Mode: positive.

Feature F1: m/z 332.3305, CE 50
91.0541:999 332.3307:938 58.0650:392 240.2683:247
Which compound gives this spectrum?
Peaks explained: 240.2683 C16H34N+, 91.0541 C7H7+, 58.0650 C3H8N+. Benzyl-dimethyl-tetradecylammonium, CCCCCCCCCCCCCC[N+](C)(C)Cc1ccccc1 or a close isomer (C23H42N, [M]+). tR 188 s.
Candidates for C23H42N [M]+, with the chance of each: Benzyl-dimethyl-tetradecylammonium, CCCCCCCCCCCCCC[N+](C)(C)Cc1ccccc1, p=0.97; none of these, p=0.03

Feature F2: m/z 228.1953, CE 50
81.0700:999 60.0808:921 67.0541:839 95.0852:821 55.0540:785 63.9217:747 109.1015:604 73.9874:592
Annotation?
Fragment formulas: 95.0852 C7H11+, 81.0700 C6H9+, 67.0541 C5H7+, 60.0808 C3H10N+. Ion formula C13H26NO2+; adduct and structure open. tR 188 s.

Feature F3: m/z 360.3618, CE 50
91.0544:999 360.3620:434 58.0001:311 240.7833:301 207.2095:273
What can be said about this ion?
Ion formula C25H46N+; adduct and structure open. tR 189 s.

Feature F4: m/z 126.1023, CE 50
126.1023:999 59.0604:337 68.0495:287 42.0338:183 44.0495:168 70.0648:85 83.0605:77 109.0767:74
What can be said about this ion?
Assigned ions: 68.0495 C4H6N+, 59.0604 C2H7N2+, 44.0495 C2H6N+, 42.0338 C2H4N+. Likely formula C6H11N3 ([M+H]+, ion C6H12N3+). tR 190 s.

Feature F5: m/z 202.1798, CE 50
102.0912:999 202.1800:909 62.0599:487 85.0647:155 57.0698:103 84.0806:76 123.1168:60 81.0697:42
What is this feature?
Fragments: 102.0912 C5H12NO+, 85.0647 C5H9O+, 62.0599 C2H8NO+. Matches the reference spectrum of 4-Hydroxy-1-(2-hydroxyethyl)-2,2,6,6-tetramethylpiperidine. Formula C11H23NO2, ion [M+H]+, structure N1(CCO)C(C)(C)CC(O)CC1(C)C. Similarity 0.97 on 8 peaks. tR 190 s.

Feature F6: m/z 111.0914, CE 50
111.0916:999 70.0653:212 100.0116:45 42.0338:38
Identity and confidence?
Main product ions: 70.0653 C4H8N+, 42.0338 C2H4N+. Ion formula C6H11N2+; adduct and structure open. tR 191 s.

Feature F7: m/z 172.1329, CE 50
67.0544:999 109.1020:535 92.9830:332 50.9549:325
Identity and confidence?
Fragments: 109.1020 C8H13+, 67.0544 C5H7+. Ion formula C9H18NO2+; adduct and structure open. tR 191 s.

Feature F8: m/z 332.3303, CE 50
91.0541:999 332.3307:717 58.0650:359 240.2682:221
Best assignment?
Assigned ions: 91.0541 C7H7+, 58.0650 C3H8N+. Benzyl-dimethyl-tetradecylammonium, CCCCCCCCCCCCCC[N+](C)(C)Cc1ccccc1 or a close isomer (C23H42N, [M]+). tR 193 s.
Candidates for C23H42N [M]+, with the chance of each: Benzyl-dimethyl-tetradecylammonium, CCCCCCCCCCCCCC[N+](C)(C)Cc1ccccc1, p=0.97; none of these, p=0.03

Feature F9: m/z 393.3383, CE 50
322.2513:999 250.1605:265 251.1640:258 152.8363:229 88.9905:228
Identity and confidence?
Unassigned. tR 193 s.

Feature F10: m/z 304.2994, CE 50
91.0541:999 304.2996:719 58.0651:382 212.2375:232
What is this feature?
Main product ions: 91.0541 C7H7+, 58.0651 C3H8N+. Ion formula C21H38N+; adduct and structure open. tR 195 s.

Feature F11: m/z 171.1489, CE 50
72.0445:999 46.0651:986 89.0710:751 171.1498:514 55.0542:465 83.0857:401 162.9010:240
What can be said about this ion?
Fragments: 89.0710 C3H9N2O+, 72.0445 C3H6NO+, 55.0542 C4H7+, 46.0651 C2H8N+. C9H18N2O, seen as [M+H]+; assigned to 3-Cyclohexyl-1,1-dimethylurea, CN(C)C(=O)NC1CCCCC1. tR 195 s.
Candidates for C9H18N2O [M+H]+, with the chance of each: 3-Cyclohexyl-1,1-dimethylurea, CN(C)C(=O)NC1CCCCC1, p=0.92; none of these, p=0.08

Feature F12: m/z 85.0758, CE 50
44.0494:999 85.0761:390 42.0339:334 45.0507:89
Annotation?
Assigned ions: 44.0494 C2H6N+, 42.0339 C2H4N+. Ion formula C4H9N2+; adduct and structure open. tR 196 s.

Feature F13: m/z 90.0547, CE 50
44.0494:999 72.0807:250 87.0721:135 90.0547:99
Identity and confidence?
Ion formula C3H8NO2+; adduct and structure open. tR 196 s.
Candidates for C3H7NO2 [M+H]+, with the chance of each: Alanine, CC(N)C(=O)O, p=0.09; Sarcosine, CNCC(=O)O, p=0.03; none of these, p=0.88

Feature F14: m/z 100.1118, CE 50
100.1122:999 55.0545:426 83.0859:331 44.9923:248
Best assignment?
Assigned ions: 83.0859 C6H11+, 55.0545 C4H7+. Ion formula C6H14N+; adduct and structure open. tR 196 s.

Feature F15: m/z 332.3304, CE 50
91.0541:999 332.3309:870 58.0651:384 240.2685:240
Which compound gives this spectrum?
Fragments: 240.2685 C16H34N+, 91.0541 C7H7+, 58.0651 C3H8N+. Benzyl-dimethyl-tetradecylammonium, CCCCCCCCCCCCCC[N+](C)(C)Cc1ccccc1 or a close isomer (C23H42N, [M]+). tR 198 s.
Candidates for C23H42N [M]+, with the chance of each: Benzyl-dimethyl-tetradecylammonium, CCCCCCCCCCCCCC[N+](C)(C)Cc1ccccc1, p=0.97; none of these, p=0.03

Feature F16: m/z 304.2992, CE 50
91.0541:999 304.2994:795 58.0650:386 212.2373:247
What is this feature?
Fragment formulas: 212.2373 C14H30N+, 91.0541 C7H7+, 58.0650 C3H8N+. Benzododecinium, CCCCCCCCCCCC[N+](C)(C)Cc1ccccc1 or a close isomer (C21H38N, [M]+). Likely class: Benzene and substituted derivatives. tR 199 s.
Candidates for C21H38N [M]+, with the chance of each: Benzododecinium, CCCCCCCCCCCC[N+](C)(C)Cc1ccccc1, p=0.97; none of these, p=0.03

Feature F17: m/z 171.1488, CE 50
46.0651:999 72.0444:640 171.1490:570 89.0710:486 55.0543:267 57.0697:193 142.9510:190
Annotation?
Peaks explained: 89.0710 C3H9N2O+, 72.0444 C3H6NO+, 55.0543 C4H7+, 46.0651 C2H8N+. C9H18N2O, seen as [M+H]+; assigned to 3-Cyclohexyl-1,1-dimethylurea, CN(C)C(=O)NC1CCCCC1. Likely class: Organic carbonic acids and derivatives. tR 199 s.
Candidates for C9H18N2O [M+H]+, with the chance of each: 3-Cyclohexyl-1,1-dimethylurea, CN(C)C(=O)NC1CCCCC1, p=0.90; none of these, p=0.10

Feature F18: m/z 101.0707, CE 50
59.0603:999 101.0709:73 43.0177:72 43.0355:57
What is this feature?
Ion formula C4H9N2O+; adduct and structure open. tR 201 s.

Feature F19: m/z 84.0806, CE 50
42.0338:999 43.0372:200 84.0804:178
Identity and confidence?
Ion formula C5H10N+; adduct and structure open. Possibly formed in the source. tR 201 s.

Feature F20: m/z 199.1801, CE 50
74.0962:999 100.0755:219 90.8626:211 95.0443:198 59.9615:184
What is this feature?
Peaks explained: 100.0755 C5H10NO+, 74.0962 C4H12N+. Ion formula C11H23N2O+; adduct and structure open. tR 201 s.
Candidates for C11H22N2O [M+H]+, with the chance of each: 3-cyclohexyl-1,1-diethylurea, CCN(CC)C(=O)NC1CCCCC1, p=0.26; none of these, p=0.74

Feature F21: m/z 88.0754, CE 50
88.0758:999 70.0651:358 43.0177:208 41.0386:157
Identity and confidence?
Peaks explained: 70.0651 C4H8N+, 43.0177 C2H3O+. Likely formula C4H9NO ([M+H]+, ion C4H10NO+). tR 201 s.
Candidates for C4H9NO [M+H]+, with the chance of each: 2-(1-Aziridinyl)ethanol, OCCN1CC1, p=0.21; Dimethylacetamide, CC(=O)N(C)C, p=0.05; pyrrolidin-3-ol, OC1CCNC1, p=0.05; 2-methylazetidin-2-ol, CC1(O)CCN1, p=0.03; none of these, p=0.66

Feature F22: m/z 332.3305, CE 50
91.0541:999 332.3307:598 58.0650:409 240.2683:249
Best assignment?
Benzyl-dimethyl-tetradecylammonium, CCCCCCCCCCCCCC[N+](C)(C)Cc1ccccc1 or a close isomer (C23H42N, [M]+). Likely class: Benzene and substituted derivatives. tR 202 s.
Candidates for C23H42N [M]+, with the chance of each: Benzyl-dimethyl-tetradecylammonium, CCCCCCCCCCCCCC[N+](C)(C)Cc1ccccc1, p=0.97; none of these, p=0.03

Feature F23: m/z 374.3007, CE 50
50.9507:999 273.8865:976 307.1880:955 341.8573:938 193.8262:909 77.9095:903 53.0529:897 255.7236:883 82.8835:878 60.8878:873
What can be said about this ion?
No confident match or formula. tR 203 s.

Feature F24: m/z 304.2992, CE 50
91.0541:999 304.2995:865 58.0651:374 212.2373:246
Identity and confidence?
Assigned ions: 212.2373 C14H30N+, 91.0541 C7H7+, 58.0651 C3H8N+. Benzododecinium, CCCCCCCCCCCC[N+](C)(C)Cc1ccccc1 or a close isomer (C21H38N, [M]+). tR 204 s.
Candidates for C21H38N [M]+, with the chance of each: Benzododecinium, CCCCCCCCCCCC[N+](C)(C)Cc1ccccc1, p=0.97; none of these, p=0.03

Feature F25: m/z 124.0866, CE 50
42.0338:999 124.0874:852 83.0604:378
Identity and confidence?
Peaks explained: 83.0604 C4H7N2+, 42.0338 C2H4N+. Ion formula C6H10N3+; adduct and structure open. tR 204 s.

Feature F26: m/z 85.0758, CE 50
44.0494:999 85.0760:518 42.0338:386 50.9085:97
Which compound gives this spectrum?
Fragment formulas: 44.0494 C2H6N+, 42.0338 C2H4N+. Ion formula C4H9N2+; adduct and structure open. tR 205 s.

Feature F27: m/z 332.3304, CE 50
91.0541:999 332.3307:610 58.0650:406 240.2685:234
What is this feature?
Fragments: 91.0541 C7H7+, 58.0650 C3H8N+. Benzyl-dimethyl-tetradecylammonium, CCCCCCCCCCCCCC[N+](C)(C)Cc1ccccc1 or a close isomer (C23H42N, [M]+). tR 207 s.
Candidates for C23H42N [M]+, with the chance of each: Benzyl-dimethyl-tetradecylammonium, CCCCCCCCCCCCCC[N+](C)(C)Cc1ccccc1, p=0.97; none of these, p=0.03

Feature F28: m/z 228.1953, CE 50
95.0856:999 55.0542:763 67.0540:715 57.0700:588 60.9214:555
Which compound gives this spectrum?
Fragment formulas: 95.0856 C7H11+, 67.0540 C5H7+, 57.0700 C4H9+, 55.0542 C4H7+. Ion formula C13H26NO2+; adduct and structure open. tR 207 s.

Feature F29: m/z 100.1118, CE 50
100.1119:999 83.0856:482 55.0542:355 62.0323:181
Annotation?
Peaks explained: 83.0856 C6H11+, 55.0542 C4H7+. Ion formula C6H14N+; adduct and structure open. tR 207 s.

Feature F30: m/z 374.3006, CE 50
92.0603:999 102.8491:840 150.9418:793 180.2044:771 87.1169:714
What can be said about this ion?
No annotation. tR 208 s.

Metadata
MS platform: Thermo Orbitrap Exploris 240
This injection: run type: blank
Study: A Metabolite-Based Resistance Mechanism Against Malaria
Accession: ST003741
